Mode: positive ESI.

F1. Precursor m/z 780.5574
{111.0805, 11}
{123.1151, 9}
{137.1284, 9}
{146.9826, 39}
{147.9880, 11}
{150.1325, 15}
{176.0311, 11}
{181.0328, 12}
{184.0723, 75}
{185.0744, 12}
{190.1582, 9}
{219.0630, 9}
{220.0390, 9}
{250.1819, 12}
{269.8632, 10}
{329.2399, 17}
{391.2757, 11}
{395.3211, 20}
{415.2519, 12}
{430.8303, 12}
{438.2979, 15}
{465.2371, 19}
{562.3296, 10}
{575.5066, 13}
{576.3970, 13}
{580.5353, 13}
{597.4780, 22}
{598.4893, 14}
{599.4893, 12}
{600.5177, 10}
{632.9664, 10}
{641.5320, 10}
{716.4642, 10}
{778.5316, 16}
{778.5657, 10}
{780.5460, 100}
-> Ion formula C42H80NNaO8P+; adduct and structure open. Class: Glycerophospholipids. This ion alone may not settle the call. Eluted at 783 s.
Peaks: m/z 111.0805 C7H11O+; m/z 438.2979 C21H45NO6P+; m/z 465.2371 C23H39NaO6P+; m/z 780.5460 C42H80NNaO8P+ precursor

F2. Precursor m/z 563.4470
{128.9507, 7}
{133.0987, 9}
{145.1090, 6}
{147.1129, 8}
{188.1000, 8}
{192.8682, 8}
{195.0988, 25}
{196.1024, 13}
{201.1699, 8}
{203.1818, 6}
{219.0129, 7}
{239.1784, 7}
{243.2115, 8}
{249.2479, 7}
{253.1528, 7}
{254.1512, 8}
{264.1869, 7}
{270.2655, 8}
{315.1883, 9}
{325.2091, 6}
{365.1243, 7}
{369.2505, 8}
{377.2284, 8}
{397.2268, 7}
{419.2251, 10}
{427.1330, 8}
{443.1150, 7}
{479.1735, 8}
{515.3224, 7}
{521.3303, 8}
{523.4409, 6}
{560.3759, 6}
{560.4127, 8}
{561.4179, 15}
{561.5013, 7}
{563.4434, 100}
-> No confident match or formula. Eluted at 784 s.

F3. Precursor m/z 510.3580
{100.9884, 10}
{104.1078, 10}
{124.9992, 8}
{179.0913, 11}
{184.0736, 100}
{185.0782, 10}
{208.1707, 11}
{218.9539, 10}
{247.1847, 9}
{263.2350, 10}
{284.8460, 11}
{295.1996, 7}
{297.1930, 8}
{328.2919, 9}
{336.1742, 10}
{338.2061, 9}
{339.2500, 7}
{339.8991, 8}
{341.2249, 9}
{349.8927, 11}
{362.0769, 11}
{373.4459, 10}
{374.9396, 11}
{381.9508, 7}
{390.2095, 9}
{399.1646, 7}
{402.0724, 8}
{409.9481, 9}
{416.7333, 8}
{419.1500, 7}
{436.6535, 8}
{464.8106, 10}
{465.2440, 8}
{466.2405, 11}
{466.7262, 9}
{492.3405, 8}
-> LPC 17:0, C25H52NO7P, [M+H]+; lysophosphatidylcholine by its class-specific fragments. The spectrum gives chain length, not branching or attachment site. Eluted at 566 s.
Peaks: m/z 100.9884 C3HO4+; m/z 104.1078 C5H14NO+; m/z 124.9992 C2H6O4P+; m/z 208.1707 C13H22NO+; m/z 263.2350 C18H31O+; m/z 295.1996 C14H32O4P+; m/z 338.2061 C15H33NO5P+ (loss of C10H20O2); m/z 492.3405 C25H51NO6P+ (loss of H2O)

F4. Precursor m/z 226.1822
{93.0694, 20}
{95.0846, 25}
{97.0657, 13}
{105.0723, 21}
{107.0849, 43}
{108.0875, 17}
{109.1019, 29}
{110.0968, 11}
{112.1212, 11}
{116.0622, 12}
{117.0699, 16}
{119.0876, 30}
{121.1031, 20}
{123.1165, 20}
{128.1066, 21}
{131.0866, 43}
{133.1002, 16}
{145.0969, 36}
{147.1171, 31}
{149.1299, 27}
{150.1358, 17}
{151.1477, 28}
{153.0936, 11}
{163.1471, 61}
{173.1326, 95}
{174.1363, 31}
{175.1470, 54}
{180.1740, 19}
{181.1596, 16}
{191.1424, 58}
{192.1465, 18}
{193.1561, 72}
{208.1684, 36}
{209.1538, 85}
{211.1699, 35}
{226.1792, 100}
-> Best ion formula, uncertain: C13H24NO2+. Eluted at 744 s.
Peaks: m/z 93.0694 C7H9+ (loss of C6H15NO2); m/z 95.0846 C7H11+ (loss of C6H13NO2); m/z 97.0657 C6H9O+ (loss of C7H15NO); m/z 107.0849 C8H11+ (loss of C5H13NO2); m/z 109.1019 C8H13+ (loss of C5H11NO2); m/z 110.0968 C7H12N+ (loss of C6H12O2); m/z 117.0699 C9H9+ (loss of C4H15NO2); m/z 123.1165 C9H15+ (loss of C4H9NO2); m/z 128.1066 C7H14NO+ (loss of C6H10O); m/z 131.0866 C10H11+ (loss of C3H13NO2); m/z 133.1002 C10H13+ (loss of C3H11NO2); m/z 147.1171 C11H15+ (loss of C2H9NO2); m/z 151.1477 C11H19+ (loss of C2H5NO2); m/z 163.1471 C12H19+ (loss of CH5NO2); m/z 173.1326 C13H17+ (loss of 2 H2O + NH3); m/z 180.1740 C12H22N+ (loss of CH2O2); m/z 181.1596 C12H21O+ (loss of CH3NO); m/z 191.1424 C13H19O+ (loss of H2O + NH3); m/z 208.1684 C13H22NO+ (loss of H2O); m/z 209.1538 C13H21O2+ (loss of NH3); m/z 226.1792 C13H24NO2+ precursor

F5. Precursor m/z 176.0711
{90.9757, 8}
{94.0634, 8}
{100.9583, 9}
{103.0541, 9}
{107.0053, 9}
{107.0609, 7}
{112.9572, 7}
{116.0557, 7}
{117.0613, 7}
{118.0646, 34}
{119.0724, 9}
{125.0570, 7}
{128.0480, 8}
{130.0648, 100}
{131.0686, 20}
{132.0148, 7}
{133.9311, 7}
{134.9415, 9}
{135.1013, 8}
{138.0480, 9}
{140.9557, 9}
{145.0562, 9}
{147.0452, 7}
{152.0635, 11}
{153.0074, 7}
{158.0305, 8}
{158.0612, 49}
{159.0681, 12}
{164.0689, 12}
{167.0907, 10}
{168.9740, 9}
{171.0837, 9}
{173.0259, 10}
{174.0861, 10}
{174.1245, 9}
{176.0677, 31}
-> C10H10NO2+; most likely C10H9NO2 as [M+H]+. No structure assigned. Eluted at 208 s.
Peaks: m/z 94.0634 C6H8N+ (loss of C4H2O2); m/z 103.0541 C8H7+ (loss of C2H3NO2); m/z 118.0646 C8H8N+ (loss of C2H2O2); m/z 128.0480 C9H6N+ (loss of CH4O2); m/z 130.0648 C9H8N+ (loss of CH2O2); m/z 147.0452 C9H7O2+ (loss of CH3N); m/z 158.0612 C10H8NO+ (loss of H2O)

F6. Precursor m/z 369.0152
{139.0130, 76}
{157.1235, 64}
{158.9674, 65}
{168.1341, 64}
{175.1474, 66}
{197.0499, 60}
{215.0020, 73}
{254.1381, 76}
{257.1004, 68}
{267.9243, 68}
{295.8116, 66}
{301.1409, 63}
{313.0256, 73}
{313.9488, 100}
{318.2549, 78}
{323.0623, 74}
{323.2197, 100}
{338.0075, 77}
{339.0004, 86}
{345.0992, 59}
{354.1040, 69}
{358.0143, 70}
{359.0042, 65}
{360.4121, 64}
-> No confident match or formula. Eluted at 239 s.

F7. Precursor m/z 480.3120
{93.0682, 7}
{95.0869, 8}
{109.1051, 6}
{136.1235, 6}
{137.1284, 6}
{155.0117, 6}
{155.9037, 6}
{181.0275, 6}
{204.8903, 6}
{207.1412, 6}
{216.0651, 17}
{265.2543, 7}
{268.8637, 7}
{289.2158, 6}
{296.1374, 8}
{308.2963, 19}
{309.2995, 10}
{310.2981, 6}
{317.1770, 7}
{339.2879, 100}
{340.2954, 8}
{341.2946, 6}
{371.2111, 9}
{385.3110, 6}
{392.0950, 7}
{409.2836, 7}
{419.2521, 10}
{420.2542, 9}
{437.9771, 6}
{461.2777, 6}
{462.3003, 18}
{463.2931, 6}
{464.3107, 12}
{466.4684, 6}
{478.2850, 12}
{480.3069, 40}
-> Ion formula C23H47NO7P+; adduct and structure open. Class: Glycerophospholipids. Eluted at 558 s.
Peaks: m/z 93.0682 C7H9+; m/z 95.0869 C7H11+; m/z 265.2543 C18H33O+; m/z 308.2963 C20H38NO+ (loss of C3H9O6P); m/z 339.2879 C21H39O3+ (loss of C2H8NO4P); m/z 419.2521 C21H40O6P+ (loss of C2H7NO); m/z 420.2542 C20H39NO6P+ (loss of C3H8O); m/z 462.3003 C23H45NO6P+ (loss of H2O); m/z 480.3069 C23H47NO7P+ precursor

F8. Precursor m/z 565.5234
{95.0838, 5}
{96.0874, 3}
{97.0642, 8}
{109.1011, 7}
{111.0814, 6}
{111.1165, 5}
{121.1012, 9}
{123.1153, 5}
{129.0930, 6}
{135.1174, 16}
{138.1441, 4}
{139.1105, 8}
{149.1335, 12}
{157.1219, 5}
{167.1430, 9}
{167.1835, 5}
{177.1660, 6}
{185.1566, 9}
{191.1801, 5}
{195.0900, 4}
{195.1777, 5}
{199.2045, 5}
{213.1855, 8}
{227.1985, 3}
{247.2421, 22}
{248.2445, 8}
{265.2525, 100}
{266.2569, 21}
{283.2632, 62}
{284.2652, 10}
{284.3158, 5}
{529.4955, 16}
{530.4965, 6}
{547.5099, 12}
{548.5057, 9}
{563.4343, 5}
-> Ion formula C36H69O4+; adduct and structure open. Class: Fatty Acyls. Eluted at 752 s.
Peaks: m/z 95.0838 C7H11+; m/z 97.0642 C6H9O+; m/z 109.1011 C8H13+; m/z 111.0814 C7H11O+; m/z 111.1165 C8H15+; m/z 121.1012 C9H13+; m/z 123.1153 C9H15+; m/z 135.1174 C10H15+; m/z 139.1105 C9H15O+; m/z 149.1335 C11H17+; m/z 157.1219 C9H17O2+; m/z 167.1430 C11H19O+; m/z 191.1801 C14H23+; m/z 199.2045 C13H27O+; m/z 213.1855 C13H25O2+; m/z 247.2421 C18H31+; m/z 265.2525 C18H33O+; m/z 283.2632 C18H35O2+; m/z 529.4955 C36H65O2+ (loss of 2 H2O); m/z 547.5099 C36H67O3+ (loss of H2O)

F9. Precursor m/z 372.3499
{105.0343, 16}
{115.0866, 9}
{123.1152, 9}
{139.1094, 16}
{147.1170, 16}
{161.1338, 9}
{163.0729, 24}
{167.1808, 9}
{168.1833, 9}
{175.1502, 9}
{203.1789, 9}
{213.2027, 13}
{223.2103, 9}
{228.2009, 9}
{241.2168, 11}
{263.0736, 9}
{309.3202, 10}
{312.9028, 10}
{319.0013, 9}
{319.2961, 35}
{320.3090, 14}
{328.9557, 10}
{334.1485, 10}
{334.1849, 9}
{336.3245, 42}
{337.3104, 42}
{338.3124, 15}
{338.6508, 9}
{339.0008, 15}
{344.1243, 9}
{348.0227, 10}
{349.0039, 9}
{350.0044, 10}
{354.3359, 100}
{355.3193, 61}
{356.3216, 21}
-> Ion formula C22H46NO3+; adduct and structure open. Eluted at 581 s.
Peaks: m/z 123.1152 C9H15+; m/z 147.1170 C11H15+; m/z 161.1338 C12H17+; m/z 167.1808 C12H23+; m/z 203.1789 C15H23+ (loss of C7H23NO3); m/z 241.2168 C15H29O2+ (loss of C7H17NO); m/z 319.2961 C22H39O+ (loss of 2 H2O + NH3); m/z 336.3245 C22H42NO+ (loss of 2 H2O); m/z 337.3104 C22H41O2+ (loss of H2O + NH3); m/z 354.3359 C22H44NO2+ (loss of H2O); m/z 355.3193 C22H43O3+ (loss of NH3)

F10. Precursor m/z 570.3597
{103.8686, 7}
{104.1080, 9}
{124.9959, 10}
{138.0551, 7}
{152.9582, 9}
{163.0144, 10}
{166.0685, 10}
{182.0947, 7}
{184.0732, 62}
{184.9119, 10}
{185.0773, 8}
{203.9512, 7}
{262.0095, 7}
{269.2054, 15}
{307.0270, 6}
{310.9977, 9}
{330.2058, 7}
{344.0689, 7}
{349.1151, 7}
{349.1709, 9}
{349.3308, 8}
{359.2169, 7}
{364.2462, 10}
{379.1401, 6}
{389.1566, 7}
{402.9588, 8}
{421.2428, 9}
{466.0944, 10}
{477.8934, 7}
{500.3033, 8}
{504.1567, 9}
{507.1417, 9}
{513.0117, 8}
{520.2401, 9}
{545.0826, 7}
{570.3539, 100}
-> Fragments are those of a lysophosphatidylcholine. Mass fits LPC 22:5, C30H52NO7P, as [M+H]+. The chain is known only by its carbons and double bonds. Eluted at 546 s.
Peaks: m/z 104.1080 C5H14NO+; m/z 138.0551 C7H8NO2+; m/z 152.9582 C2H2O6P+; m/z 163.0144 C5H8O4P+; m/z 262.0095 C8H9NO7P+; m/z 364.2462 C21H34NO4+; m/z 570.3539 C30H53NO7P+ precursor

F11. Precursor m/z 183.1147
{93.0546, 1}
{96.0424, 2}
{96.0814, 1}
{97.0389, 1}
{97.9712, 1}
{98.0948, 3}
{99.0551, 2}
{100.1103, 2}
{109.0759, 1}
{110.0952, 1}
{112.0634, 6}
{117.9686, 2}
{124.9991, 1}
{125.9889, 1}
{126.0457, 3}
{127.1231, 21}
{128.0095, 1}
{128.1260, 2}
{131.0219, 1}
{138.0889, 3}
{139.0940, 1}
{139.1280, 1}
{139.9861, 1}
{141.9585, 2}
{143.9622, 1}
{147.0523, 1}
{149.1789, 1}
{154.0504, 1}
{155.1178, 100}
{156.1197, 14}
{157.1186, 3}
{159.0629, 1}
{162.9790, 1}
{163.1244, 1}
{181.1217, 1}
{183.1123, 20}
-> Ion formula C9H15N2O2+; adduct and structure open. Eluted at 178 s.
Peaks: m/z 127.1231 C7H15N2+ (loss of C2O2); m/z 155.1178 C8H15N2O+ (loss of CO); m/z 183.1123 C9H15N2O2+ precursor

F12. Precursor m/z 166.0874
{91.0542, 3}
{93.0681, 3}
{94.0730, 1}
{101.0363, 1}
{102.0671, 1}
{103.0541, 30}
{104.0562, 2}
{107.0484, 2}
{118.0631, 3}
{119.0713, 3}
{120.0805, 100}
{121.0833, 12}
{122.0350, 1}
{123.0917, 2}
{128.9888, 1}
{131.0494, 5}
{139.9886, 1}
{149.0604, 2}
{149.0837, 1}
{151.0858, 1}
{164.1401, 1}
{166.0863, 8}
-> Phenylalanine, C9H11NO2, [M+H]+, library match (level 2). SMILES NC(Cc1ccccc1)C(=O)O A positional isomer or stereoisomer could give the same spectrum. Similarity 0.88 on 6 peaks. Eluted at 37 s.
Peaks: m/z 91.0542 C7H7+ (loss of C2H5NO2); m/z 93.0681 C7H9+ (loss of C2H3NO2); m/z 103.0541 C8H7+ (loss of CH5NO2); m/z 107.0484 C7H7O+ (loss of C2H5NO); m/z 120.0805 C8H10N+ (loss of CH2O2); m/z 131.0494 C9H7O+ (loss of H2O + NH3); m/z 166.0863 C9H12NO2+ precursor

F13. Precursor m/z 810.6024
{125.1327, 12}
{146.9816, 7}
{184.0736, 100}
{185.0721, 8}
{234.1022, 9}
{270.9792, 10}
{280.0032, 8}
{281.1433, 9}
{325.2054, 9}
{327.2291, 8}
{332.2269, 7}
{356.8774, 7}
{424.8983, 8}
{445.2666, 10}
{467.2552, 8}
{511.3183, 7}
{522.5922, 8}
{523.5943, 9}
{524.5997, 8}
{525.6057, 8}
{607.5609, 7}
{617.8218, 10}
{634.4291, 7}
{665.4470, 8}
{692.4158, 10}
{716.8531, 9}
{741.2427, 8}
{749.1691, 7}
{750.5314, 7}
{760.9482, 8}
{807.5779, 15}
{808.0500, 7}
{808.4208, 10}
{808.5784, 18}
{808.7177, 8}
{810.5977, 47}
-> Ion formula C44H86NNaO8P+; adduct and structure open. This ion alone may not settle the call. Eluted at 728 s.
Peaks: m/z 125.1327 C9H17+; m/z 146.9816 C2H5NaO4P+; m/z 522.5922 C36H76N+; m/z 665.4470 C36H67NaO7P+ (loss of C8H19NO); m/z 750.5314 C41H78NNaO7P+ (loss of C3H8O); m/z 810.5977 C44H86NNaO8P+ precursor

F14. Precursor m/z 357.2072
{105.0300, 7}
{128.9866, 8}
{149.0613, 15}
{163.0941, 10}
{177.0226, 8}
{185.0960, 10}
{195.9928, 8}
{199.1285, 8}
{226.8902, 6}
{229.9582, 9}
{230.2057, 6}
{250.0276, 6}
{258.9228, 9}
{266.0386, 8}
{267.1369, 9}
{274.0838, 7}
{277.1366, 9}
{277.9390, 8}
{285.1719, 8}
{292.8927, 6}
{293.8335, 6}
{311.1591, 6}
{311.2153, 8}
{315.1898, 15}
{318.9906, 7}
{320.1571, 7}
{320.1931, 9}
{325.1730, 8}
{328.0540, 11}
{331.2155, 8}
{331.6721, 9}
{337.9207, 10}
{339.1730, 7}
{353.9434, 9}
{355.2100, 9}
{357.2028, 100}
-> Unknown. Eluted at 505 s.

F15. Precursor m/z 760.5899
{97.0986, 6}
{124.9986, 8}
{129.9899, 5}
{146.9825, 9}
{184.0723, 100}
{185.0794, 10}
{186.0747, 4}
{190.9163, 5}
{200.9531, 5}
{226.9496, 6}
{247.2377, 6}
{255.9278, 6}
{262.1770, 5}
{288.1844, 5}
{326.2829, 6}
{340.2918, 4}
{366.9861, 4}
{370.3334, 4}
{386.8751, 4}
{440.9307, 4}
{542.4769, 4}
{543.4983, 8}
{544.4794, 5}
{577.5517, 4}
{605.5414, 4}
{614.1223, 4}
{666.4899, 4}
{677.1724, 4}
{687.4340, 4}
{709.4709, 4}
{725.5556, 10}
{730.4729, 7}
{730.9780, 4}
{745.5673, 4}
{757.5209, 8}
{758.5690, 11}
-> Lipid PC 34:1 (C42H82NO8P, [M+H]+); chains and positions are not fixed. Eluted at 773 s.
Peaks: m/z 124.9986 C2H6O4P+; m/z 146.9825 C4H4O4P+; m/z 184.0723 C5H15NO4P+; m/z 185.0794 C9H13O4+; m/z 326.2829 C23H36N+; m/z 543.4983 C33H67O5+; m/z 544.4794 C32H67NO3P+

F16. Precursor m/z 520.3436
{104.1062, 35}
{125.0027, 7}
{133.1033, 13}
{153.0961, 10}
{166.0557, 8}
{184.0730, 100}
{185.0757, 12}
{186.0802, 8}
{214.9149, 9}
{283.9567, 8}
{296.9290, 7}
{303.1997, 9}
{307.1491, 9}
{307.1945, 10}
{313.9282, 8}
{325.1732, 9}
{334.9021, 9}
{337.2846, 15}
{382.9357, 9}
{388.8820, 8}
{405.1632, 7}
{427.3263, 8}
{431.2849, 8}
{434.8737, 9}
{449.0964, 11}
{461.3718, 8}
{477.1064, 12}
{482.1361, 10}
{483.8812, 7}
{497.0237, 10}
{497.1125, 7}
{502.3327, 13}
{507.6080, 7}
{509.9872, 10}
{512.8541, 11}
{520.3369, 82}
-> [M+H]+ of LPC 18:2, C26H50NO7P (rule-based lipid annotation). Eluted at 530 s.
Peaks: m/z 104.1062 C5H14NO+; m/z 184.0730 C5H15NO4P+; m/z 325.1732 C14H30O6P+ (loss of C12H21NO); m/z 502.3327 C26H49NO6P+ (loss of H2O); m/z 520.3369 C26H51NO7P+ precursor

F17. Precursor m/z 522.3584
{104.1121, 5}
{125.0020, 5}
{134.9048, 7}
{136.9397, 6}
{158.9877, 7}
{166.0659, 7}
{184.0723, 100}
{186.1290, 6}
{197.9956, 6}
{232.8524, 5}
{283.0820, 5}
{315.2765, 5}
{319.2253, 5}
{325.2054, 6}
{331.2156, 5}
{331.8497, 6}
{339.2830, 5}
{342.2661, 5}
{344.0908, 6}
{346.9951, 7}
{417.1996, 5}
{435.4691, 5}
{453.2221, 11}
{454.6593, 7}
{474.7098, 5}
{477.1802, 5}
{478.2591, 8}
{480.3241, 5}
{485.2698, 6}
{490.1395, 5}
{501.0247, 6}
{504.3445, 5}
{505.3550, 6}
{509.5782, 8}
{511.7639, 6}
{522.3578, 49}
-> Ion formula C26H53NO7P+; adduct and structure open. Eluted at 555 s.
Peaks: m/z 166.0659 C12H8N+; m/z 184.0723 C5H15NO4P+; m/z 186.1290 C13H16N+; m/z 342.2661 C19H36NO4+ (loss of C7H17O3P); m/z 504.3445 C26H51NO6P+ (loss of H2O); m/z 522.3578 C26H53NO7P+ precursor

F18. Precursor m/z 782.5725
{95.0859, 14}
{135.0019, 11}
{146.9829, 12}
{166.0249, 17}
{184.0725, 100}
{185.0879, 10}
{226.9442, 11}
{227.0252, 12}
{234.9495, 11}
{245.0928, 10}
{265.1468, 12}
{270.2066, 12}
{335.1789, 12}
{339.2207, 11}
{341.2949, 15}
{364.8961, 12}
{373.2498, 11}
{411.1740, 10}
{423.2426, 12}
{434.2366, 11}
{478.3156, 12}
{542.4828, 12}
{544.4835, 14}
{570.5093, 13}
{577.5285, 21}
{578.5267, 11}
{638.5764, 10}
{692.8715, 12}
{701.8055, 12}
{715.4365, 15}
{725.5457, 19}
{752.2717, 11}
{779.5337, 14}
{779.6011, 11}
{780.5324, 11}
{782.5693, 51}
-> Ion formula C42H82NNaO8P+; adduct and structure open. This ion alone may not settle the call. Eluted at 774 s.
Peaks: m/z 95.0859 C7H11+; m/z 782.5693 C42H82NNaO8P+ precursor

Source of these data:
Species: Veillonella oral taxon 158
Mass spectrometer: maXis
Run details: material: biofilm extract
Study: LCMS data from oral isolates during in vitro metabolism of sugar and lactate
